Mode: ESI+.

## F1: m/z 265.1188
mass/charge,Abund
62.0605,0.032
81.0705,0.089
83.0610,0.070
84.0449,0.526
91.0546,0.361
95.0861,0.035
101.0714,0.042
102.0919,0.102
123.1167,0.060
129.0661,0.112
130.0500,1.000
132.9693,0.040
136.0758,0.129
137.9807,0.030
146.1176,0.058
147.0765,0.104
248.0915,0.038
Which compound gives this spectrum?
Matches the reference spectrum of Phenylacetylglutamine. Formula C13H16N2O4, ion [M+H]+, structure NC(=O)CCC(NC(=O)Cc1ccccc1)C(=O)O. Retention time: 2.4 min.
Fragment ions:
83.0610 = C4H7N2+ (C9H10O4 lost)
84.0449 = C4H6NO+ (C9H11NO3 lost)
91.0546 = C7H7+ benzyl/tropylium
101.0714 = C4H9N2O+ (C9H8O3 lost)
129.0661 = C5H9N2O2+ (C8H8O2 lost)
130.0500 = C5H8NO3+ from *C(CCC(N)=O)C(=O)O
136.0758 = C8H10NO+ from *NC(=O)Cc1ccccc1
147.0765 = C5H11N2O3+ from *NC(CCC(N)=O)C(=O)O
248.0915 = C13H14NO4+ (NH3 lost)

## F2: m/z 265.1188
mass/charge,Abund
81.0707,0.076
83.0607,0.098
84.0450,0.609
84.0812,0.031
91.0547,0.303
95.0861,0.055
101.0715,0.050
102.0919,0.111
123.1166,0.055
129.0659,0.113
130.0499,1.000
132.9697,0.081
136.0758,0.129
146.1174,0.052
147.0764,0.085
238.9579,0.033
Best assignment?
[M+H]+ of Phenylacetylglutamine (C13H16N2O4); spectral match. NC(=O)CCC(NC(=O)Cc1ccccc1)C(=O)O. Retention time: 2.4 min.
Fragment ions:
83.0607 = C4H7N2+ (C9H10O4 lost)
84.0450 = C4H6NO+ (C9H11NO3 lost)
84.0812 = C5H10N+ (C8H7NO4 lost)
91.0547 = C7H7+ benzyl/tropylium
101.0715 = C4H9N2O+ (C9H8O3 lost)
129.0659 = C5H9N2O2+ (C8H8O2 lost)
130.0499 = C5H8NO3+ from *C(CCC(N)=O)C(=O)O
136.0758 = C8H10NO+ from *NC(=O)Cc1ccccc1
147.0764 = C5H11N2O3+ from *NC(CCC(N)=O)C(=O)O

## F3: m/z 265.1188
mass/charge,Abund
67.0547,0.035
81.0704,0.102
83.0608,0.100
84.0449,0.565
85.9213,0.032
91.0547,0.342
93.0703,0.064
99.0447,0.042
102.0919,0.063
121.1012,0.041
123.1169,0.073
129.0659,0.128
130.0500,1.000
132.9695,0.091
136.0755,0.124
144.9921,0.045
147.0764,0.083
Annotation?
[M+H]+, C13H16N2O4, NC(=O)CCC(NC(=O)Cc1ccccc1)C(=O)O, Phenylacetylglutamine [level 2] Regioisomers cannot be ruled out by MS2. Retention time: 2.4 min.
Fragment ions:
83.0608 = C4H7N2+ (C9H10O4 lost)
84.0449 = C4H6NO+ (C9H11NO3 lost)
91.0547 = C7H7+ benzyl/tropylium
129.0659 = C5H9N2O2+ (C8H8O2 lost)
130.0500 = C5H8NO3+ from *C(CCC(N)=O)C(=O)O
136.0755 = C8H10NO+ from *NC(=O)Cc1ccccc1
147.0764 = C5H11N2O3+ from *NC(CCC(N)=O)C(=O)O

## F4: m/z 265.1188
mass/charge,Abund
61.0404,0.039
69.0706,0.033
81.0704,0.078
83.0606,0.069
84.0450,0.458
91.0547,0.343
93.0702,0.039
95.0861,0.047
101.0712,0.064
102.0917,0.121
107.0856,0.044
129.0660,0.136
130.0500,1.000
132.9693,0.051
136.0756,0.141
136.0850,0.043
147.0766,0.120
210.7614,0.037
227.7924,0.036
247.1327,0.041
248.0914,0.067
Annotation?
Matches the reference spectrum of Phenylacetylglutamine. Formula C13H16N2O4, ion [M+H]+, structure NC(=O)CCC(NC(=O)Cc1ccccc1)C(=O)O. Retention time: 2.4 min.
Fragment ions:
83.0606 = C4H7N2+ (C9H10O4 lost)
84.0450 = C4H6NO+ (C9H11NO3 lost)
91.0547 = C7H7+ benzyl/tropylium
101.0712 = C4H9N2O+ (C9H8O3 lost)
129.0660 = C5H9N2O2+ (C8H8O2 lost)
130.0500 = C5H8NO3+ from *C(CCC(N)=O)C(=O)O
136.0756 = C8H10NO+ from *NC(=O)Cc1ccccc1
147.0766 = C5H11N2O3+ from *NC(CCC(N)=O)C(=O)O
248.0914 = C13H14NO4+ (NH3 lost)

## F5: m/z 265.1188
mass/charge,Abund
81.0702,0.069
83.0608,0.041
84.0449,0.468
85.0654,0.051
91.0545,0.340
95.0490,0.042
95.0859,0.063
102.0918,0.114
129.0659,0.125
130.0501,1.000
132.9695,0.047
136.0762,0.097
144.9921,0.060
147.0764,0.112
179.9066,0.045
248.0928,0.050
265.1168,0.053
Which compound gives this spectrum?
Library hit: Phenylacetylglutamine; C13H16N2O4; [M+H]+; NC(=O)CCC(NC(=O)Cc1ccccc1)C(=O)O. Retention time: 2.4 min.
Fragment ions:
83.0608 = C4H7N2+ (C9H10O4 lost)
84.0449 = C4H6NO+ (C9H11NO3 lost)
91.0545 = C7H7+ benzyl/tropylium
129.0659 = C5H9N2O2+ (C8H8O2 lost)
130.0501 = C5H8NO3+ from *C(CCC(N)=O)C(=O)O
136.0762 = C8H10NO+ from *NC(=O)Cc1ccccc1
147.0764 = C5H11N2O3+ from *NC(CCC(N)=O)C(=O)O
265.1168 = C13H17N2O4+ precursor

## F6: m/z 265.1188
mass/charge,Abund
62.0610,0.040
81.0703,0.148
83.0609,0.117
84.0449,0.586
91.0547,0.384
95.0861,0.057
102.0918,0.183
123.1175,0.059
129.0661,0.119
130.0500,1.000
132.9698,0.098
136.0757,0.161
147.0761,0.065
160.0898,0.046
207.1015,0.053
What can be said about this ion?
Phenylacetylglutamine, C13H16N2O4, [M+H]+, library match (level 2). SMILES NC(=O)CCC(NC(=O)Cc1ccccc1)C(=O)O. Retention time: 2.5 min.
Fragment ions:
83.0609 = C4H7N2+ (C9H10O4 lost)
84.0449 = C4H6NO+ (C9H11NO3 lost)
91.0547 = C7H7+ benzyl/tropylium
129.0661 = C5H9N2O2+ (C8H8O2 lost)
130.0500 = C5H8NO3+ from *C(CCC(N)=O)C(=O)O
136.0757 = C8H10NO+ from *NC(=O)Cc1ccccc1
147.0761 = C5H11N2O3+ from *NC(CCC(N)=O)C(=O)O

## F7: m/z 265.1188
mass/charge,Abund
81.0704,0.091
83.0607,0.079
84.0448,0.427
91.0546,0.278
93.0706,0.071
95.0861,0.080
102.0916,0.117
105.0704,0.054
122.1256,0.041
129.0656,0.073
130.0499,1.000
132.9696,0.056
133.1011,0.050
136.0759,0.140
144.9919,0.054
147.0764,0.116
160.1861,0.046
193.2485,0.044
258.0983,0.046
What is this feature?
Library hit: Phenylacetylglutamine; C13H16N2O4; [M+H]+; NC(=O)CCC(NC(=O)Cc1ccccc1)C(=O)O. Retention time: 2.5 min.
Fragment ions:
83.0607 = C4H7N2+ (C9H10O4 lost)
84.0448 = C4H6NO+ (C9H11NO3 lost)
91.0546 = C7H7+ benzyl/tropylium
129.0656 = C5H9N2O2+ (C8H8O2 lost)
130.0499 = C5H8NO3+ from *C(CCC(N)=O)C(=O)O
136.0759 = C8H10NO+ from *NC(=O)Cc1ccccc1
147.0764 = C5H11N2O3+ from *NC(CCC(N)=O)C(=O)O

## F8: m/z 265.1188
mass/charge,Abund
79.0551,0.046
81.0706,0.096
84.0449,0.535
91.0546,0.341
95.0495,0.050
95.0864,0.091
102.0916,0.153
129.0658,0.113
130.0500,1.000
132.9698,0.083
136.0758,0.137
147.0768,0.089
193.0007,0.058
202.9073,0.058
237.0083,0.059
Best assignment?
[M+H]+, C13H16N2O4, NC(=O)CCC(NC(=O)Cc1ccccc1)C(=O)O, Phenylacetylglutamine [level 2]. Retention time: 2.5 min.
Fragment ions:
84.0449 = C4H6NO+ (C9H11NO3 lost)
91.0546 = C7H7+ benzyl/tropylium
129.0658 = C5H9N2O2+ (C8H8O2 lost)
130.0500 = C5H8NO3+ from *C(CCC(N)=O)C(=O)O
136.0758 = C8H10NO+ from *NC(=O)Cc1ccccc1
147.0768 = C5H11N2O3+ from *NC(CCC(N)=O)C(=O)O

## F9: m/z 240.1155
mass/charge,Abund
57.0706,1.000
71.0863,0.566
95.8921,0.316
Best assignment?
Composition C13H19ClNO+; not identified further. Confidence 0.97. Retention time: 5.2 min.
Fragment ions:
57.0706 = C4H9+ (C9H10ClNO lost)
71.0863 = C5H11+ (C8H8ClNO lost)

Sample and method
Source given for the study: chemicals
Mass spectrometer: Q Exactive Plus
Preparation in this study: Compound spotted (50 uL, 10 uM), swabbed, extracted immediately in 50% ethanol; LC-MS on Q Exactive Plus, positive mode.
This injection: material: skin swab extract; extract: 50% ethanol; method: positive mode, Q Exactive Plus; treatment: carnitine spot, 10 uM
Dataset: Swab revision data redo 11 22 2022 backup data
